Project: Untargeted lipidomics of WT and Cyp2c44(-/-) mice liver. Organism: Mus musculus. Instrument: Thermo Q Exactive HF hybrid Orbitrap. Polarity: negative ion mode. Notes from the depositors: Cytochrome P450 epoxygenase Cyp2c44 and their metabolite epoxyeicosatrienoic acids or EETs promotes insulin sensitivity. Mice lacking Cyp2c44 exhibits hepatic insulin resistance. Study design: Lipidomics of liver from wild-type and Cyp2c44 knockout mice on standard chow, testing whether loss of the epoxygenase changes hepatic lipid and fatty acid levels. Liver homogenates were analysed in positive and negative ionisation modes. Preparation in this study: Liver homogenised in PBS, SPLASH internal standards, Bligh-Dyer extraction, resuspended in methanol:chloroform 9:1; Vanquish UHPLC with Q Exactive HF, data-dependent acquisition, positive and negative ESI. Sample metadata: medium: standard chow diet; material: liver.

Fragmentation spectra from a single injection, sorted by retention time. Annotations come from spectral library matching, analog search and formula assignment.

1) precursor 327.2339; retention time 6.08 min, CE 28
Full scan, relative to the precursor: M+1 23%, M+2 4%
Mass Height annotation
57.035 2 C3H5O-
59.014 20 C2H3O2-
83.050 2 C5H7O-
88.041 3
121.103 2 C9H13-
135.118 3 C10H15-
147.118 2 C11H15-
177.165 2 C13H21-
191.181 2 C14H23-
229.196 9 C17H25-
249.186 2 C16H25O2-
283.243 47 C21H31-
284.247 4
327.233 100 C22H31O2- (precursor)
Result: [M-H]- of FA 22:6, C22H32O2; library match, given at the level the spectrum supports. (fatty acid)

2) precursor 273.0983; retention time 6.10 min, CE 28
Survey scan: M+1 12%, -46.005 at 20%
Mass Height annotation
57.035 12 C3H5O-
59.014 45 C2H3O2-
73.029 6 C3H5O2-
87.009 100 C3H3O3-
97.066 12 C6H9O-
99.045 6 C5H7O2-
125.061 8 C7H9O2-
125.098 6 C8H13O-
127.040 7 C6H7O3-
169.087 15 C9H13O3-
185.082 18 C9H13O4-
213.077 81 C10H13O5-
213.150 7
273.098 70 C12H17O7- (precursor)
Result: Ion formula C12H17O7-; adduct and structure open. (p = 0.99)

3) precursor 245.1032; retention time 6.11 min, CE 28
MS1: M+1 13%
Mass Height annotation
57.035 9 C3H5O-
59.014 32 C2H3O2-
72.992 4 C2HO3-
73.029 4 C3H5O2-
87.009 100 C3H3O3-
97.066 9 C6H9O-
99.045 7 C5H7O2-
143.072 13 C7H11O3-
183.103 21 C10H15O3-
185.082 30 C9H13O4-
201.077 4 C9H13O5-
201.113 12 C10H17O4-
227.093 4
245.103 87 C11H17O6- (precursor)
Result: Ion formula C11H17O6-; adduct and structure open. (p = 1.00)

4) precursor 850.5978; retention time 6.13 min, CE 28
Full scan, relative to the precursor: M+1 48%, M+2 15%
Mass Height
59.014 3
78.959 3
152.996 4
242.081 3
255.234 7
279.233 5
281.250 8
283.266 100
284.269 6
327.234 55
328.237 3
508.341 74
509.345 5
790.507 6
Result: Unassigned.

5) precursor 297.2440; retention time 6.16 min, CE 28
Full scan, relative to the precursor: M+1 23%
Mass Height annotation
59.014 2 C2H3O2-
212.963 1
251.238 23 C17H31O-
253.181 1
253.217 1
279.233 1 C18H31O2-
297.244 100 C18H33O3- (precursor)
Result: Ion formula C18H33O3-; adduct and structure open. (p = 1.00)

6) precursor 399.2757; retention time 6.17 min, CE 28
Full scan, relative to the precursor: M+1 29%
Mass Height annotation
57.035 3 C3H5O-
59.014 12 C2H3O2-
73.029 3 C3H5O2-
81.034 7
87.009 5 C3H3O3-
99.046 7
255.233 100 C16H31O2-
256.237 7
269.249 6
339.293 5
Result: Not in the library, but it fragments like Ascorbyl palmitate (CCCCCCCCCCCCCCCC(=O)OCC(O)C1OC(=O)C(O)=C1O) offset by -13.9793 = +H2 -O. Likely C22H40O6, observed as [M-H]-. Treat the relationship as a lead only.

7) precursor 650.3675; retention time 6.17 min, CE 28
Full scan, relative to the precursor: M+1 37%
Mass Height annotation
59.014 11 C2H3O2-
61.988 12
78.959 16 O3P-
125.061 10 C7H9O2-
143.072 57 C7H11O3-
152.996 26 C3H6O5P-
169.051 8 C8H9O4-
187.061 13 C8H11O5-
196.040 8
255.233 19 C16H31O2-
283.265 100 C18H35O2-
480.311 7
606.378 14 C30H57NO9P-
650.369 81 C31H57NO11P- (precursor)
Result: Ion formula C31H57NO11P-; adduct and structure open. Class: Glycerophospholipids. (p = 0.97)

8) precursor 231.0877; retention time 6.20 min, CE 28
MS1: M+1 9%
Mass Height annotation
57.035 6 C3H5O-
59.014 14 C2H3O2-
87.009 20 C3H3O3-
97.066 6 C6H9O-
125.061 6 C7H9O2-
127.077 6 C7H11O2-
143.072 29 C7H11O3-
157.932 6
169.087 7 C9H13O3-
175.943 8
187.098 6 C9H15O4-
187.942 11
213.077 18 C10H13O5-
231.088 100 C10H15O6- (precursor)
Result: Ion formula C10H15O6-; adduct and structure open. (p = 0.99)

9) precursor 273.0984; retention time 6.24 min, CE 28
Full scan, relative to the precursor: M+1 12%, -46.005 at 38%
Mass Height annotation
57.035 17 C3H5O-
59.014 65 C2H3O2-
73.029 11 C3H5O2-
87.009 89 C3H3O3-
97.066 14 C6H9O-
99.045 12 C5H7O2-
113.061 11 C6H9O2-
125.097 9 C8H13O-
127.041 8 C6H7O3-
169.088 20 C9H13O3-
185.082 14 C9H13O4-
213.077 100 C10H13O5-
213.150 9
273.098 95 C12H17O7- (precursor)
Result: Ion formula C12H17O7-; adduct and structure open. (p = 0.99)

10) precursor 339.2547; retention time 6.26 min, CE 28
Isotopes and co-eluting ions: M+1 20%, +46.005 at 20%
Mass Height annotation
59.014 2 C2H3O2-
73.029 8 C3H5O2-
87.009 3 C3H3O3-
98.002 3
236.801 2
277.253 3
295.265 34 C19H35O2-
300.951 7
321.245 6 C20H33O3-
339.253 100 C20H35O4- (precursor)
Result: Ion C20H35O4-, likely [M-H]- of C20H36O4; structure open. Class: Fatty Acyls. (p = 0.97)

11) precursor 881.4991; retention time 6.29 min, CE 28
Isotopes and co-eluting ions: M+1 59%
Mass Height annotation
78.958 5 O3P-
97.066 3 C6H9O-
152.996 10 C3H6O5P-
175.150 4 C13H19-
219.141 3
229.195 6
281.227 8 C21H29-
283.241 17
299.237 6 C21H31O-
327.235 26 C22H31O2-
343.228 15 C22H31O3-
821.531 4
822.515 4
881.497 100 C50H74O11P- (precursor)
Result: Ion formula probably C50H74O11P-.

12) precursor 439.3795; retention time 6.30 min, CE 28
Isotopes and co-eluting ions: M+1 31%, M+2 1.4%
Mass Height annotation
57.035 2 C3H5O-
83.050 1
300.957 1
381.339 1
393.375 35 C26H49O2-
394.378 3
421.369 1
439.380 100 C27H51O4- (precursor)
Result: Ion formula C27H51O4-; adduct and structure open. (p = 1.00)

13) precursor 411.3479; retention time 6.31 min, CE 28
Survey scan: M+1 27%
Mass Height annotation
59.014 2 C2H3O2-
83.050 1 C5H7O-
85.030 1 C4H5O2-
87.009 1 C3H3O3-
145.098 3
173.046 2
255.233 18 C16H31O2-
256.237 1
349.349 10 C24H45O-
365.343 1
393.339 25 C25H45O3-
393.398 1
394.340 3
411.351 100 C25H47O4- (precursor)
Result: Ion C25H47O4-, likely [M-H]- of C25H48O4; structure open. (p = 0.97)

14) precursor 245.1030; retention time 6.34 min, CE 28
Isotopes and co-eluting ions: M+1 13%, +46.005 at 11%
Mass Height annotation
57.035 6 C3H5O-
59.014 31 C2H3O2-
73.029 4
87.009 100 C3H3O3-
97.067 8 C6H9O-
99.046 4
143.071 14 C7H11O3-
183.103 20 C10H15O3-
185.082 34 C9H13O4-
201.113 11 C10H17O4-
227.093 3
245.103 85 C11H17O6- (precursor)
Result: Ion formula C11H17O6-; adduct and structure open. (p = 1.00)

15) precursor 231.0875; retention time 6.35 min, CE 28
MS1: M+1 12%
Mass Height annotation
57.035 8 C3H5O-
59.014 10 C2H3O2-
87.009 23 C3H3O3-
99.926 8
129.937 8
143.072 31 C7H11O3-
157.931 12
169.087 10 C9H13O3-
175.942 16
186.935 12
187.097 10 C9H15O4-
187.942 16
213.078 20 C10H13O5-
231.088 100 C10H15O6- (precursor)
Result: Ion formula C10H15O6-; adduct and structure open. (p = 0.99)

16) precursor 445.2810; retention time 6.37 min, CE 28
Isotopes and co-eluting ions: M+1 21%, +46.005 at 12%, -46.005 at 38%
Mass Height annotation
57.035 10 C3H5O-
59.014 21 C2H3O2-
73.029 22 C3H5O2-
85.030 10 C4H5O2-
87.009 28 C3H3O3-
97.066 11 C6H9O-
99.045 9 C5H7O2-
101.025 100 C4H5O3-
143.035 11 C6H7O4-
143.072 14 C7H11O3-
161.046 12 C6H9O5-
255.233 99 C16H31O2-
269.247 14
399.276 28 C22H39O6-
Result: Ion formula probably C23H41O8-. (p = 0.51)

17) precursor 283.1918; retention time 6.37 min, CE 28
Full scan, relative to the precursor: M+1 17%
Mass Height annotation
57.035 5 C3H5O-
59.014 4 C2H3O2-
73.029 2 C3H5O2-
81.034 3 C5H5O-
83.050 5 C5H7O-
87.009 3 C3H3O3-
97.066 2 C6H9O-
98.001 5
99.045 3 C5H7O2-
239.129 4 C13H19O4-
239.166 6 C14H23O3-
239.202 50 C15H27O2-
265.181 9 C16H25O3-
283.192 100 C16H27O4- (precursor)
Result: Ion C16H27O4-, likely [M-H]- of C16H28O4; structure open. (p = 0.88)

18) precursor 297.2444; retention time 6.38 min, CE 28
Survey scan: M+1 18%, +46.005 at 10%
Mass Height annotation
57.035 1
59.014 2 C2H3O2-
71.049 6 C4H7O-
83.050 1 C5H7O-
213.090 1
225.223 2 C15H29O-
251.238 2 C17H31O-
253.182 1
253.224 1
253.254 28 C17H33O-
254.257 1
279.233 6 C18H31O2-
297.244 100 C18H33O3- (precursor)
Result: Ion formula C18H33O3-; adduct and structure open. Class: Fatty Acyls. Possibly formed in the source. (p = 1.00)

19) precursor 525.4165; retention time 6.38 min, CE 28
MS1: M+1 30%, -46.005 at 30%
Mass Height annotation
57.035 7 C3H5O-
59.014 11 C2H3O2-
73.029 5
87.009 6 C3H3O3-
89.024 5 C3H5O3-
255.233 7 C16H31O2-
381.337 5 C24H45O3-
423.385 11 C27H51O3-
435.383 8
439.378 4
463.412 5
481.425 4 C30H57O4-
507.407 5 C31H55O5-
525.415 100 C31H57O6- (precursor)
Result: Ion formula C31H57O6-; adduct and structure open. (p = 0.98)

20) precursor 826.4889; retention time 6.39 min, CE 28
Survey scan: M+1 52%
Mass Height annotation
61.988 10
78.959 14 O3P-
140.012 9 C2H7NO4P-
152.996 7 C3H6O5P-
196.038 12 C5H11NO5P-
255.233 91 C16H31O2-
256.237 8
281.249 15 C18H33O2-
283.264 21 C18H35O2-
303.234 12 C20H31O2-
391.214 11 C22H31O6-
452.276 10
508.345 10 C32H46NO4-
826.486 100 C43H73NO12P- (precursor)
Result: Ion formula C43H73NO12P-; adduct and structure open. (p = 0.96)

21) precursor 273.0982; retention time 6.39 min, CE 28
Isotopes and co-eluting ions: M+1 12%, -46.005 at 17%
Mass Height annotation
57.035 11 C3H5O-
59.014 48 C2H3O2-
87.009 100 C3H3O3-
97.066 11 C6H9O-
113.061 7 C6H9O2-
125.061 8 C7H9O2-
127.041 5 C6H7O3-
169.087 15 C9H13O3-
185.082 21 C9H13O4-
213.077 87 C10H13O5-
213.150 6
213.240 8
231.087 5 C10H15O6-
273.098 67 C12H17O7- (precursor)
Result: Ion formula C12H17O7-; adduct and structure open. (p = 0.99)

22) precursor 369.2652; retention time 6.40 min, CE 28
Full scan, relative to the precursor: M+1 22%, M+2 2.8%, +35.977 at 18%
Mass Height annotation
57.035 4 C3H5O-
59.014 4
85.029 30 C4H5O2-
87.009 4
113.025 100 C5H5O3-
255.233 66 C16H31O2-
256.236 5
300.969 6
307.300 4
351.293 7
Result: Ion formula C21H37O5-; adduct and structure open. Class: Fatty Acyls. (p = 1.00)

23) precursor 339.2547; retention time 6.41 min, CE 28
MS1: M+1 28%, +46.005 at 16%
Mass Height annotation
57.035 2 C3H5O-
59.014 2 C2H3O2-
87.009 2 C3H3O3-
98.001 5 C4H2O3-•
101.025 5 C4H5O3-
214.859 3
214.882 3
277.255 2 C19H33O-
295.228 2 C18H31O3-
295.265 31 C19H35O2-
295.301 2
300.964 3
321.243 4 C20H33O3-
339.253 100 C20H35O4- (precursor)
Result: Ion C20H35O4-, likely [M-H]- of C20H36O4; structure open. Class: Fatty Acyls. (p = 0.95)

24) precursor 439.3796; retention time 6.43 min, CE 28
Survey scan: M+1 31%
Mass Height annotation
57.035 2 C3H5O-
59.014 2 C2H3O2-
73.029 1 C3H5O2-
109.852 1
183.066 1
255.233 8 C16H31O2-
300.941 1
377.345 1
381.339 2 C24H45O3-
393.375 29 C26H49O2-
394.379 3
395.355 2 C25H47O3-
421.370 2 C27H49O3-
439.380 100 C27H51O4- (precursor)
Result: Ion formula C27H51O4-; adduct and structure open. (p = 0.99)

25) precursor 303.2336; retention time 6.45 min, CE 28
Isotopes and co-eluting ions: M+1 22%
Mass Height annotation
57.035 1 C3H5O-
59.014 7 C2H3O2-
73.029 1 C3H5O2-
83.050 1 C5H7O-
87.009 2
99.046 1 C5H7O2-
205.196 2 C15H25-
231.212 1 C17H27-
257.103 1
259.243 9 C19H31-
285.223 1 C20H29O-
300.953 2
300.988 1
303.234 100 C20H31O2- (precursor)
Result: Ion formula C20H31O2-; adduct and structure open. Possibly formed in the source. (p = 0.96)

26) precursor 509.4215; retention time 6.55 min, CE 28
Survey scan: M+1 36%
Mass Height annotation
57.035 2 C3H5O-
59.014 6 C2H3O2-
73.029 3 C3H5O2-
87.009 3 C3H3O3-
255.234 3 C16H31O2-
284.268 3
423.387 3 C27H51O3-
435.384 3 C28H51O3-
447.423 10 C30H55O2-
451.381 7 C28H51O4-
463.417 5 C30H55O3-
465.434 5 C30H57O3-
491.411 12 C31H55O4-
509.421 100 C31H57O5- (precursor)
Result: Ion formula C31H57O5-; adduct and structure open. (p = 0.99)

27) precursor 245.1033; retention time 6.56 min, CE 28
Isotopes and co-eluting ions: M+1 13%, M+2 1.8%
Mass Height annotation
57.035 7 C3H5O-
59.014 28 C2H3O2-
72.993 18 C2HO3-
87.009 100 C3H3O3-
97.066 10 C6H9O-
99.045 4
143.072 10 C7H11O3-
180.990 4
183.103 19 C10H15O3-
185.082 31 C9H13O4-
201.077 4 C9H13O5-
201.114 14 C10H17O4-
227.092 5 C11H15O5-
245.103 79 C11H17O6- (precursor)
Result: Ion formula C11H17O6-; adduct and structure open. (p = 1.00)

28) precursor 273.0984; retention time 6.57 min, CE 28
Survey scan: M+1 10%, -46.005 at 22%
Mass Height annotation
57.035 12 C3H5O-
59.014 47 C2H3O2-
73.029 6 C3H5O2-
87.009 100 C3H3O3-
97.066 14 C6H9O-
99.046 8 C5H7O2-
113.061 7 C6H9O2-
125.061 6 C7H9O2-
125.098 5 C8H13O-
127.040 5 C6H7O3-
169.087 13 C9H13O3-
185.082 20 C9H13O4-
213.077 86 C10H13O5-
273.098 82 C12H17O7- (precursor)
Result: Ion formula C12H17O7-; adduct and structure open. (p = 0.99)

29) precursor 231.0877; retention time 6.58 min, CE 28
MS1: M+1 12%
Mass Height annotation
57.035 6 C3H5O-
59.014 14 C2H3O2-
87.009 20 C3H3O3-
99.926 6
125.061 7 C7H9O2-
143.072 27 C7H11O3-
157.931 7
169.087 10 C9H13O3-
175.942 10
186.934 6
187.098 6 C9H15O4-
187.942 13
213.078 18 C10H13O5-
231.088 100 C10H15O6- (precursor)
Result: Ion formula C10H15O6-; adduct and structure open. (p = 0.99)

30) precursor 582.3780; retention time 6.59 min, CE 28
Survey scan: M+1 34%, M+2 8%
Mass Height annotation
59.014 4
61.988 3
78.959 4
101.025 3
224.070 9 C7H15NO5P-
297.281 100 C19H37O2-
298.284 5
522.358 54 C26H53NO7P-
523.364 6
582.370 5
Result: [M+HCOO]- of LPC 19:0, C27H56NO7P (rule-based lipid annotation). Branching and the place of the chain on the backbone are not determined.
